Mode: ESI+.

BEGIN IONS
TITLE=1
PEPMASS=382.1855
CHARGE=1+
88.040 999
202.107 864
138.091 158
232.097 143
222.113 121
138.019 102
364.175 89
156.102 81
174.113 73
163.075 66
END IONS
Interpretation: C19H28NO7+; most likely C19H27NO7 as [M+H]+. No structure assigned. Confidence 0.96. RT 12.9 min.
Assigned peaks: 364.175 C19H26NO6+ loss of H2O; 232.097 C13H14NO3+; 222.113 C12H16NO3+; 202.107 C9H16NO4+; 174.113 C8H16NO3+; 163.075 C10H11O2+; 156.102 C8H14NO2+; 138.091 C8H12NO+; 138.019 C6H4NO3+; 88.040 C3H6NO2+

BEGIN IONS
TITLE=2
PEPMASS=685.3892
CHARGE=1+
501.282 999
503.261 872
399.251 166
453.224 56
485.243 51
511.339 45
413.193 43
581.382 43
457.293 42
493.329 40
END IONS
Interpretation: Not annotated. RT 12.9 min.

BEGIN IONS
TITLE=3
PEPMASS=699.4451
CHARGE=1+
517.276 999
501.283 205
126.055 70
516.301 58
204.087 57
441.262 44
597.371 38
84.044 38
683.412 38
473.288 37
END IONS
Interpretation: No confident match or formula. RT 13.1 min.

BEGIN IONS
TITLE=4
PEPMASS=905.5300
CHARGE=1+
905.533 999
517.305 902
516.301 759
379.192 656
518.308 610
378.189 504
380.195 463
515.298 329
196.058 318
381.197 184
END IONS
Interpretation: Unknown. RT 13.1 min.

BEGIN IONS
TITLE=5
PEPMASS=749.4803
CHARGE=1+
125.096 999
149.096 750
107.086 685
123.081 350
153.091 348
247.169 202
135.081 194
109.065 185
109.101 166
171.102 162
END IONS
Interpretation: Composition C42H69O11+; not identified further. Confidence 0.96. RT 13.4 min.
Assigned peaks: 247.169 C16H23O2+; 171.102 C9H15O3+; 153.091 C9H13O2+; 149.096 C10H13O+; 135.081 C9H11O+; 125.096 C8H13O+; 123.081 C8H11O+; 109.101 C8H13+; 109.065 C7H9O+; 107.086 C8H11+

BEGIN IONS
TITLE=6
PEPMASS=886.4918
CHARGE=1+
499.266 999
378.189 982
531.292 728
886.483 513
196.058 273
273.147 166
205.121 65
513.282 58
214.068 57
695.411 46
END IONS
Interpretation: Not annotated. RT 13.4 min.

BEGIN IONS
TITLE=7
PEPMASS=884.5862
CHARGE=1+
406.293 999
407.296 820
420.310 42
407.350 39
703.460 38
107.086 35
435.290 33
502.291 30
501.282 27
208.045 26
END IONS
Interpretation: Not annotated. RT 13.7 min.

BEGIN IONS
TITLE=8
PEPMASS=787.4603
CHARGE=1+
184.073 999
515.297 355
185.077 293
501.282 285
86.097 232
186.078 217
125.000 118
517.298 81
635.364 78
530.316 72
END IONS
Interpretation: No confident match or formula. RT 13.8 min.

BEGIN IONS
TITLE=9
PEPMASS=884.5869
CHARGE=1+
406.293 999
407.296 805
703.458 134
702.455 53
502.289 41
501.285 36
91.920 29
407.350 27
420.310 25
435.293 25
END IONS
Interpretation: Unknown. RT 13.8 min.

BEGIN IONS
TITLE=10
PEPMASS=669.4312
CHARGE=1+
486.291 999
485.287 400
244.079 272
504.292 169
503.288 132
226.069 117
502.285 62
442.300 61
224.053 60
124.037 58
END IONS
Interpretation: Unassigned. RT 13.8 min.

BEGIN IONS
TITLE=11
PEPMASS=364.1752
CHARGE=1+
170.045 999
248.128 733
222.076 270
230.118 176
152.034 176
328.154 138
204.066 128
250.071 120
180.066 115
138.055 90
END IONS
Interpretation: C19H26NO6+; most likely C19H25NO6 as [M+H]+. No structure assigned. Confidence 0.96. RT 14.0 min.
Assigned peaks: 328.154 C19H22NO4+ loss of 2 H2O; 250.071 C12H12NO5+; 248.128 C14H18NO3+; 230.118 C14H16NO2+; 222.076 C11H12NO4+; 204.066 C11H10NO3+; 180.066 C9H10NO3+; 170.045 C7H8NO4+; 152.034 C7H6NO3+; 138.055 C7H8NO2+

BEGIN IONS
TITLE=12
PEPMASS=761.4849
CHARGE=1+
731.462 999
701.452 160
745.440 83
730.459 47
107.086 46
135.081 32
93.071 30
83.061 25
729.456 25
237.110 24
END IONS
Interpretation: Not annotated. RT 14.0 min.

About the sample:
Organism or sample type: Streptomyces scabies
Mass spectrometer: Q Exactive
Medium: YMS
Extract: methanol
Genotype: knockout
Title: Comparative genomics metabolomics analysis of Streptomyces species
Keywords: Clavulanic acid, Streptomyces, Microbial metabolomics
